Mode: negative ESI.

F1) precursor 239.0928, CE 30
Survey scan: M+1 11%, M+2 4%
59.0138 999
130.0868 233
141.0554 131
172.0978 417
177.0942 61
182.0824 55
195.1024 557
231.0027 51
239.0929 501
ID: Likely formula C12H16O5 ([M-H]-, ion C12H15O5-). (p = 0.95). Elutes at 392 s.
Candidates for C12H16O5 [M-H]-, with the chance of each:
O=C(O)CC=CCC1C(=O)CCC1CC(=O)O (in silico) 12%
2-carboxyethyl-5-furanpentanoic acid, O=C(O)CCCCc1ccc(CCC(=O)O)o1 7%
O=C(O)CC1CCC2OC3CC2(CCC3=O)O1 7%
O=C(O)CC1CCC2OC3CC2(CC2OC23)O1 5%
3-methyl-5-carboxypropyl-2-furanpropanoic acid, Cc1cc(CCCC(=O)O)oc1CCC(=O)O 3%
none of these 66%
Annotated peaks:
239.0929 = precursor
195.1024 = C11H15O3- (CO2 lost)
141.0554 = C7H9O3- (C5H6O2 lost)
59.0138 = C2H3O2-

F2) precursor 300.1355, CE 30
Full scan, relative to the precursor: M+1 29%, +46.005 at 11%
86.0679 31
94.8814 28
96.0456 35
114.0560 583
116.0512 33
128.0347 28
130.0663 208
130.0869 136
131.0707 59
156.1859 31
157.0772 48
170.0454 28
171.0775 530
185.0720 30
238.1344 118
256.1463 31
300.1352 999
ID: The ion is C16H18N3O3-. (p = 1.00). Elutes at 367 s.
Annotated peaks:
300.1352 = precursor
238.1344 = C15H16N3- (CH2O3 lost)
185.0720 = C11H9N2O-
171.0775 = C7H11N2O3-
157.0772 = C10H9N2-
130.0869 = C6H12NO2-
130.0663 = C9H8N-
128.0347 = C5H6NO3-
116.0512 = C8H6N-
114.0560 = C5H8NO2-
96.0456 = C5H6NO-

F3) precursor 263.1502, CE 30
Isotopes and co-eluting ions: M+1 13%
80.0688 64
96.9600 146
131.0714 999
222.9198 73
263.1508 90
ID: The ion is C12H23O6-. (p = 1.00). Elutes at 367 s.
Annotated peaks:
263.1508 = precursor
131.0714 = C6H11O3-

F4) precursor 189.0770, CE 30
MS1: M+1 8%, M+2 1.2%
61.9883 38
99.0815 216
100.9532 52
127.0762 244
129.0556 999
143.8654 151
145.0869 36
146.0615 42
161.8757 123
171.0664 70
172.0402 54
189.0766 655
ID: The ion is C8H13O5-. (p = 1.00). Elutes at 390 s.
Annotated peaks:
189.0766 = precursor
171.0664 = C8H11O4- (H2O lost)
129.0556 = C6H9O3- (C2H4O2 lost)
127.0762 = C7H11O2- (CH2O3 lost)
99.0815 = C6H11O- (C2H2O4 lost)

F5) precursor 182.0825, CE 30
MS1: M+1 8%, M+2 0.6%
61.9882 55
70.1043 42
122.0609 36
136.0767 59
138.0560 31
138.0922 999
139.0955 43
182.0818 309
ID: The ion is C9H12NO3-. (p = 1.00). Elutes at 382 s.
Annotated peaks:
182.0818 = precursor
138.0922 = C8H12NO- (CO2 lost)
136.0767 = C8H10NO- (CH2O2 lost)

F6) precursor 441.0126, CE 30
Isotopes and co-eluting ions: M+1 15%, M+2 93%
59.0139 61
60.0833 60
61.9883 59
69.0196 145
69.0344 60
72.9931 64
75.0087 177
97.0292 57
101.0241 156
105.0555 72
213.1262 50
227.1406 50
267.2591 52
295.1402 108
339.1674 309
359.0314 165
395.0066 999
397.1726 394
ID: The ion is C13H20Cl3O10-. (p = 0.98). Elutes at 377 s.
Annotated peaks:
395.0066 = C12H18Cl3O8- (CH2O2 lost)
359.0314 = C12H17Cl2O8- (CH3ClO2 lost)
105.0555 = C4H9O3-
101.0241 = C4H5O3-
97.0292 = C5H5O2-
75.0087 = C2H3O3-
72.9931 = C2HO3-
69.0344 = C4H5O-
59.0139 = C2H3O2-

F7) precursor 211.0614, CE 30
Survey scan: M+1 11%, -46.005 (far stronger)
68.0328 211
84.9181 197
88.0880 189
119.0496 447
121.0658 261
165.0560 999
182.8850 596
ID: The ion is C10H11O5-. (p = 1.00). Elutes at 417 s.
Annotated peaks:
165.0560 = C9H9O3- (CH2O2 lost)
121.0658 = C8H9O- (C2H2O4 lost)
119.0496 = C8H7O- (C2H4O4 lost)

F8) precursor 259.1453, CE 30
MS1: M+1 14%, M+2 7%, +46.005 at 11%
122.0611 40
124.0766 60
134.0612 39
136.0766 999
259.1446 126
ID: The ion is C15H19N2O2-. (p = 0.98). Elutes at 413 s.
Annotated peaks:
259.1446 = precursor
136.0766 = C8H10NO-
124.0766 = C7H10NO-
122.0611 = C7H8NO-

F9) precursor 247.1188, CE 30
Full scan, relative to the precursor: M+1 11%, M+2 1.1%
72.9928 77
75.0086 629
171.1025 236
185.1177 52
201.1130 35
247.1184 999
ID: The ion is C11H19O6-. Class: Hydroxy acids and derivatives. (p = 1.00). Elutes at 396 s.
Annotated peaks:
247.1184 = precursor
201.1130 = C10H17O4- (CH2O2 lost)
185.1177 = C10H17O3- (CH2O3 lost)
171.1025 = C9H15O3- (C2H4O3 lost)
75.0086 = C2H3O3-
72.9928 = C2HO3-

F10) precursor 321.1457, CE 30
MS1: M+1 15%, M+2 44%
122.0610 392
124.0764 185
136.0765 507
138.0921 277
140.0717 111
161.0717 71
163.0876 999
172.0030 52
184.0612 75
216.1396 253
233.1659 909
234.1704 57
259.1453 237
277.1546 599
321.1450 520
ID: Likely formula C16H22N2O5 ([M-H]-, ion C16H21N2O5-). (p = 0.96). Elutes at 379 s.
Annotated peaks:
321.1450 = precursor
277.1546 = C15H21N2O3- (CO2 lost)
259.1453 = C15H19N2O2- (CH2O3 lost)
233.1659 = C14H21N2O- (C2O4 lost)
216.1396 = C14H18NO-
184.0612 = C8H10NO4-
163.0876 = C9H11N2O-
161.0717 = C9H9N2O-
140.0717 = C7H10NO2-
138.0921 = C8H12NO-
136.0765 = C8H10NO-
124.0764 = C7H10NO-
122.0610 = C7H8NO-

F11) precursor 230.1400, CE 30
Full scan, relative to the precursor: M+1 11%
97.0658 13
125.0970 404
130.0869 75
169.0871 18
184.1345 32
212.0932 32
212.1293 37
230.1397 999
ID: The ion is C11H20NO4-. (p = 1.00). Elutes at 383 s.
Annotated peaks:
230.1397 = precursor
212.1293 = C11H18NO3- (H2O lost)
184.1345 = C10H18NO2- (CH2O2 lost)
169.0871 = C9H13O3- (C2H7NO lost)
130.0869 = C6H12NO2-
125.0970 = C8H13O-

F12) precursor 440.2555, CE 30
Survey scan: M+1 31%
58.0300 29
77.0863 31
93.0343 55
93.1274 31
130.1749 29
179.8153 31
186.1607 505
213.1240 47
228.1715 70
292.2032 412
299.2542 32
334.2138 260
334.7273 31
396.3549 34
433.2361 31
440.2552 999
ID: Level 4: C25H35N3O4 | [M-H]-. Elutes at 391 s.
Annotated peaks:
440.2552 = precursor
334.2138 = C18H28N3O3-
292.2032 = C16H26N3O2-
228.1715 = C11H22N3O2-
213.1240 = C10H17N2O3-
186.1607 = C9H20N3O-
93.0343 = C6H5O-
58.0300 = C2H4NO-

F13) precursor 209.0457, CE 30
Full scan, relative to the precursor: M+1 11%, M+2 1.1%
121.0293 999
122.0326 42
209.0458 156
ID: Likely formula C10H10O5 ([M-H]-, ion C10H9O5-). Class: Benzene and substituted derivatives. (p = 0.97). Elutes at 389 s.
Candidates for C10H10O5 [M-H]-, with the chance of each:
4-[(2-hydroxyethoxy)carbonyl]benzoic acid, O=C(O)c1ccc(C(=O)OCCO)cc1 48%
none of these 52%
Annotated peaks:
209.0458 = precursor
121.0293 = C7H5O2- (C3H4O3 lost)

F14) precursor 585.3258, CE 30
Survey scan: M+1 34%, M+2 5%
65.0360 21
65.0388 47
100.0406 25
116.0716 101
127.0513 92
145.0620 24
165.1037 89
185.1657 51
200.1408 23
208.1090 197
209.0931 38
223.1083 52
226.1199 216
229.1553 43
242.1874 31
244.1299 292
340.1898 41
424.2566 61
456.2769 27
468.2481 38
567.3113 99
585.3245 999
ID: Likely formula C26H46N6O9 ([M-H]-, ion C26H45N6O9-). Class: Carboxylic acids and derivatives. (p = 0.99). Elutes at 408 s.
Annotated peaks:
585.3245 = precursor
424.2566 = C20H34N5O5-
340.1898 = C18H28O6-•
244.1299 = C10H18N3O4-
242.1874 = C12H24N3O2-
229.1553 = C11H21N2O3-
226.1199 = C10H16N3O3-
223.1083 = C11H15N2O3-
209.0931 = C10H13N2O3-
208.1090 = C10H14N3O2-
200.1408 = C9H18N3O2-
185.1657 = C10H21N2O-
165.1037 = C9H13N2O-
145.0620 = C5H9N2O3-
127.0513 = C5H7N2O2-
116.0716 = C5H10NO2-
100.0406 = C4H6NO2-
65.0388 = C5H5-

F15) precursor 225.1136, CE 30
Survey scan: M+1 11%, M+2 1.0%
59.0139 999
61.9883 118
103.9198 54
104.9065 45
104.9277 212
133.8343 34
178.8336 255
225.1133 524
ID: The ion is C12H17O4-. (p = 0.98). Elutes at 387 s.
Annotated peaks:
225.1133 = precursor
59.0139 = C2H3O2-

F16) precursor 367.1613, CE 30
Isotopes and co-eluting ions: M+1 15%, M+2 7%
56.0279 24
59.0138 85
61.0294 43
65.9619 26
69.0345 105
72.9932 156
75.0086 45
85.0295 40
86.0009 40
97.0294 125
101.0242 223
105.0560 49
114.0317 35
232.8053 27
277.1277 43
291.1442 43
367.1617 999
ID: The ion is C15H27O10-. (p = 0.99). Elutes at 406 s.
Annotated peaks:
367.1617 = precursor
291.1442 = C13H23O7- (C2H4O3 lost)
105.0560 = C4H9O3-
101.0242 = C4H5O3-
97.0294 = C5H5O2-
85.0295 = C4H5O2-
75.0086 = C2H3O3-
72.9932 = C2HO3-
69.0345 = C4H5O-
61.0294 = C2H5O2-
59.0138 = C2H3O2-

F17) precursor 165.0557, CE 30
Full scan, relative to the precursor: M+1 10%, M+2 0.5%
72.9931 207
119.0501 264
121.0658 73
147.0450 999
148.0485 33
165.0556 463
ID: 3-phenyllactic acid, C9H10O3, [M-H]-, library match (level 2). SMILES O=C(O)C(O)Cc1ccccc1. Elutes at 420 s.
Annotated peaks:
165.0556 = precursor
147.0450 = C9H7O2- (H2O lost)
119.0501 = C8H7O- (CH2O2 lost)
72.9931 = C2HO3- (C7H8 lost)

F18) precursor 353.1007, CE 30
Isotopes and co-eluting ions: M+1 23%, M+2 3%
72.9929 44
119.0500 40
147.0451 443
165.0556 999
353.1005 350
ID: The ion is C18H18NaO6-. Another ion of the same compound would help confirm this. (p = 0.98). Elutes at 419 s.
Annotated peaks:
353.1005 = precursor
165.0556 = C9H9O3-
147.0451 = C9H7O2-
72.9929 = C2HO3-

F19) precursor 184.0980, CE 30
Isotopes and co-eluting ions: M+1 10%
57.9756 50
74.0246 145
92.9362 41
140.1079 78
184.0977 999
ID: Likely formula C9H15NO3 ([M-H]-, ion C9H14NO3-). Class: Carboxylic acids and derivatives. (p = 0.92). Elutes at 411 s.
Candidates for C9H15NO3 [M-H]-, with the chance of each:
N-[(3E)-hept-3-enoyl]glycine, CCCC=CCC(=O)NCC(=O)O 8%
C=CCCCCC(=O)NCC(=O)O (in silico) 7%
none of these 85%
Annotated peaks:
184.0977 = precursor
140.1079 = C8H14NO- (CO2 lost)
74.0246 = C2H4NO2-

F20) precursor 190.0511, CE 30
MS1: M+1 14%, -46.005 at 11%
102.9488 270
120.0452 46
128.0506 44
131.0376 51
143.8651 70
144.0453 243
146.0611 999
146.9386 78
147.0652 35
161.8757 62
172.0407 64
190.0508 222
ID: The ion is C10H8NO3-. Class: Indoles and derivatives. (p = 1.00). Elutes at 374 s.
Annotated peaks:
190.0508 = precursor
172.0407 = C10H6NO2- (H2O lost)
146.0611 = C9H8NO- (CO2 lost)
144.0453 = C9H6NO- (CH2O2 lost)
128.0506 = C9H6N- (CH2O3 lost)
120.0452 = C7H6NO- (C3H2O2 lost)

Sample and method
Mass spectrometer: Thermo Scientific Q Exactive Plus
